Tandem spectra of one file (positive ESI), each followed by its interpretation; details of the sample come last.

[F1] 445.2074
mz 105.072 intens 147 | mz 111.043 intens 153 = C6H7O2+ | mz 136.081 intens 131 | mz 144.093 intens 198 = C11H12+• | mz 145.100 intens 156 | mz 147.081 intens 177 = C10H11O+ | mz 149.059 intens 140 | mz 155.085 intens 169 | mz 159.080 intens 188 = C11H11O+ | mz 159.117 intens 305 = C12H15+ | mz 168.094 intens 126 | mz 173.134 intens 156 | mz 175.075 intens 150 = C11H11O2+ | mz 181.102 intens 134 | mz 183.116 intens 215 = C14H15+ | mz 187.111 intens 204 = C13H15O+ | mz 193.086 intens 390 = C11H13O3+ | mz 196.088 intens 139 = C14H12O+• | mz 199.112 intens 393 = C14H15O+ | mz 211.112 intens 189 = C15H15O+ | mz 217.120 intens 149 | mz 229.123 intens 177 = C15H17O2+ | mz 247.134 intens 294 = C15H19O3+ | mz 248.144 intens 215 | mz 265.144 intens 999 = C15H21O4+ | mz 266.147 intens 183 | mz 283.168 intens 184 | mz 284.170 intens 136
Result: Level 3: C21H32O10 | [M+H]+ | CC(C=CC1(O)C2(C)COC1(C)CC(OC1OC(CO)C(O)C(O)C1O)C2)=CC(=O)O or isomer. RT = 2.9 min

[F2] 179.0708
mz 85.055 intens 103 | mz 89.037 intens 117 | mz 89.051 intens 135 | mz 91.054 intens 400 = C7H7+ (C3H4O3 lost) | mz 92.020 intens 101 | mz 94.040 intens 95 | mz 103.053 intens 235 | mz 105.051 intens 127 | mz 107.049 intens 497 = C7H7O+ (C3H4O2 lost) | mz 108.053 intens 172 | mz 110.034 intens 152 | mz 110.075 intens 93 | mz 118.041 intens 999 = C8H6O+• | mz 119.047 intens 328 | mz 119.157 intens 109 | mz 120.048 intens 113 | mz 122.030 intens 111 | mz 123.076 intens 97 | mz 134.082 intens 103 | mz 135.044 intens 218 = C8H7O2+ (C2H4O lost) | mz 136.012 intens 103 | mz 136.052 intens 267 = C8H8O2+• | mz 137.025 intens 105 | mz 146.036 intens 445 = C9H6O2+• | mz 147.044 intens 233 = C9H7O2+ (CH4O lost) | mz 148.048 intens 103 | mz 163.035 intens 95 | mz 177.088 intens 95
Result: Likely formula C10H10O3 ([M+H]+, ion C10H11O3+). RT = 3.4 min.
Ranked candidates for C10H10O3 [M+H]+: 24% Coniferyl aldehyde, COc1cc(C=CC=O)ccc1O | 8% 6-methoxy-4H-chromen-7-ol, COc1cc2c(cc1O)OC=CC2 | 5% 3-(3-hydroxy-4-methoxyphenyl)prop-2-enal, COc1ccc(C=CC=O)cc1O | 63% other

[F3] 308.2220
mz 94.064 intens 359 | mz 95.070 intens 105 | mz 105.068 intens 131 | mz 122.061 intens 686 = C7H8NO+ | mz 123.068 intens 286 = C7H9NO+• | mz 129.070 intens 74 = C10H9+ | mz 135.068 intens 100 | mz 136.076 intens 502 = C8H10NO+ | mz 137.081 intens 254 | mz 141.070 intens 73 = C11H9+ | mz 148.073 intens 135 | mz 149.085 intens 95 | mz 150.090 intens 175 = C9H12NO+ | mz 151.095 intens 78 | mz 165.129 intens 94 | mz 179.131 intens 480 = C11H17NO+• | mz 190.092 intens 87 | mz 190.126 intens 70 | mz 192.139 intens 276 = C12H18NO+ | mz 193.141 intens 151 | mz 204.138 intens 99 = C13H18NO+ | mz 205.149 intens 103 | mz 206.156 intens 90 | mz 246.142 intens 79 | mz 262.216 intens 270 = C17H28NO+ (CH2O2 lost) | mz 290.210 intens 999 = C18H28NO2+ (H2O lost) | mz 291.213 intens 193 | mz 308.221 intens 899 = precursor
Result: Likely formula C18H29NO3 ([M+H]+, ion C18H30NO3+). RT = 3.9 min

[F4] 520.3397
mz 95.087 intens 27 | mz 96.089 intens 25 | mz 98.984 intens 73 = H4O4P+ | mz 104.107 intens 211 = C5H14NO+ | mz 104.125 intens 29 | mz 105.112 intens 28 | mz 121.101 intens 28 | mz 125.000 intens 272 = C2H6O4P+ | mz 126.003 intens 26 | mz 131.086 intens 24 | mz 166.062 intens 59 = C5H13NO3P+ | mz 184.074 intens 999 = C5H15NO4P+ | mz 185.077 intens 107 | mz 186.074 intens 27 | mz 251.127 intens 39 | mz 258.107 intens 28 | mz 267.152 intens 27 | mz 337.110 intens 22 | mz 337.274 intens 47 = C21H37O3+ | mz 502.327 intens 73 = C26H49NO6P+ (H2O lost) | mz 517.276 intens 23 | mz 517.316 intens 36 | mz 517.371 intens 25 | mz 518.315 intens 48 | mz 520.337 intens 129 = precursor
Result: [M+H]+ of LPC 18:2, C26H50NO7P (rule-based lipid annotation). The chain is known only by its carbons and double bonds. RT = 5.4 min

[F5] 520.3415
mz 98.981 intens 148 | mz 104.106 intens 239 | mz 105.071 intens 160 = C8H9+ | mz 107.084 intens 138 = C8H11+ | mz 113.074 intens 115 | mz 125.000 intens 220 = C2H6O4P+ | mz 147.118 intens 194 | mz 166.064 intens 185 = C12H8N+ | mz 167.073 intens 113 = C12H9N+• | mz 184.072 intens 999 = C5H15NO4P+ | mz 191.110 intens 134 | mz 199.112 intens 216 = C14H15O+ | mz 209.249 intens 115 | mz 225.065 intens 112 | mz 227.200 intens 134 = C14H27O2+ | mz 235.136 intens 117 = C17H17N+• | mz 275.197 intens 136 | mz 277.173 intens 110 | mz 363.209 intens 146 | mz 376.249 intens 122 | mz 377.222 intens 134 | mz 395.238 intens 125 | mz 501.304 intens 124 | mz 502.323 intens 160 | mz 503.328 intens 134 | mz 517.309 intens 371 | mz 518.325 intens 192 | mz 520.338 intens 471 = precursor
Result: lysophosphatidylcholine; LPC 18:2; C26H50NO7P; [M+H]+. RT = 5.5 min

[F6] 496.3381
mz 98.981 intens 62 | mz 104.107 intens 55 = C5H14NO+ | mz 107.085 intens 81 = C8H11+ | mz 111.079 intens 52 = C7H11O+ | mz 124.999 intens 256 = C2H6O4P+ | mz 128.058 intens 52 | mz 149.101 intens 115 | mz 161.094 intens 61 | mz 161.133 intens 52 = C12H17+ | mz 165.091 intens 86 = C10H13O2+ | mz 165.155 intens 54 | mz 166.063 intens 55 = C5H13NO3P+ | mz 177.093 intens 55 | mz 184.072 intens 999 = C9H12O4+• | mz 185.079 intens 153 | mz 207.099 intens 75 | mz 212.985 intens 55 | mz 227.056 intens 75 | mz 234.128 intens 56 | mz 237.150 intens 64 = C14H21O3+ | mz 263.212 intens 70 | mz 307.181 intens 55 | mz 313.273 intens 73 = C19H37O3+ | mz 313.336 intens 58 | mz 333.217 intens 65 = C17H34O4P+ | mz 377.229 intens 73 | mz 379.229 intens 68 | mz 493.327 intens 97
Result: Lipid: LPC 16:0 (C24H50NO7P, [M+H]+). RT = 5.5 min

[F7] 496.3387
mz 99.053 intens 97 | mz 104.106 intens 87 | mz 105.072 intens 97 | mz 115.050 intens 84 | mz 117.018 intens 97 = C4H5O4+ | mz 125.001 intens 160 | mz 143.085 intens 119 = C11H11+ | mz 146.106 intens 99 | mz 158.953 intens 96 | mz 159.086 intens 91 | mz 159.117 intens 97 = C12H15+ | mz 166.061 intens 114 | mz 181.114 intens 86 | mz 184.072 intens 999 = C5H15NO4P+ | mz 186.084 intens 86 | mz 207.135 intens 86 | mz 233.168 intens 109 | mz 255.184 intens 94 | mz 261.104 intens 120 | mz 267.186 intens 94 | mz 271.209 intens 97 | mz 279.195 intens 104 | mz 316.194 intens 86 | mz 345.866 intens 94 | mz 383.252 intens 89 | mz 402.249 intens 86 | mz 403.269 intens 96 | mz 493.322 intens 94
Result: Fragments are those of a lysophosphatidylcholine. Mass fits LPC 16:0, C24H50NO7P, as [M+H]+. RT = 5.5 min

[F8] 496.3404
mz 98.985 intens 55 = H4O4P+ | mz 104.107 intens 120 = C5H14NO+ | mz 125.000 intens 484 = C2H6O4P+ | mz 166.063 intens 98 = C5H13NO3P+ | mz 184.074 intens 999 = C5H15NO4P+ | mz 185.076 intens 57 | mz 186.080 intens 38 | mz 258.107 intens 55 | mz 313.274 intens 27 | mz 496.342 intens 81 = precursor
Result: Level 3: LPC 16:0 | C24H50NO7P | [M+H]+. RT = 5.6 min

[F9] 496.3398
mz 95.088 intens 20 | mz 98.983 intens 90 | mz 104.106 intens 187 | mz 105.109 intens 31 | mz 109.104 intens 31 | mz 123.087 intens 39 | mz 124.999 intens 294 = C2H6O4P+ | mz 125.022 intens 39 | mz 137.095 intens 29 | mz 149.094 intens 28 | mz 166.063 intens 62 = C5H13NO3P+ | mz 184.073 intens 999 = C5H15NO4P+ | mz 184.146 intens 20 | mz 185.078 intens 74 | mz 186.073 intens 23 | mz 213.154 intens 27 | mz 239.136 intens 22 | mz 258.113 intens 23 | mz 278.170 intens 20 | mz 289.127 intens 20 | mz 313.269 intens 87 | mz 335.218 intens 26 | mz 357.158 intens 20 | mz 478.322 intens 85 | mz 479.345 intens 25 | mz 496.341 intens 151 = precursor
Result: Fragments are those of a lysophosphatidylcholine. Mass fits LPC 16:0, C24H50NO7P, as [M+H]+. RT = 5.6 min

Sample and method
Organism listed for the study: Homo sapiens
Instrument: maXis
Preparation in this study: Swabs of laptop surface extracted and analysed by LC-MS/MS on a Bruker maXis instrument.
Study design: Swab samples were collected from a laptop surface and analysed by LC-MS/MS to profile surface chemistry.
Setting: laptop surface
Material: laptop surface swab
Study: laptop v3
Tags: Laptop
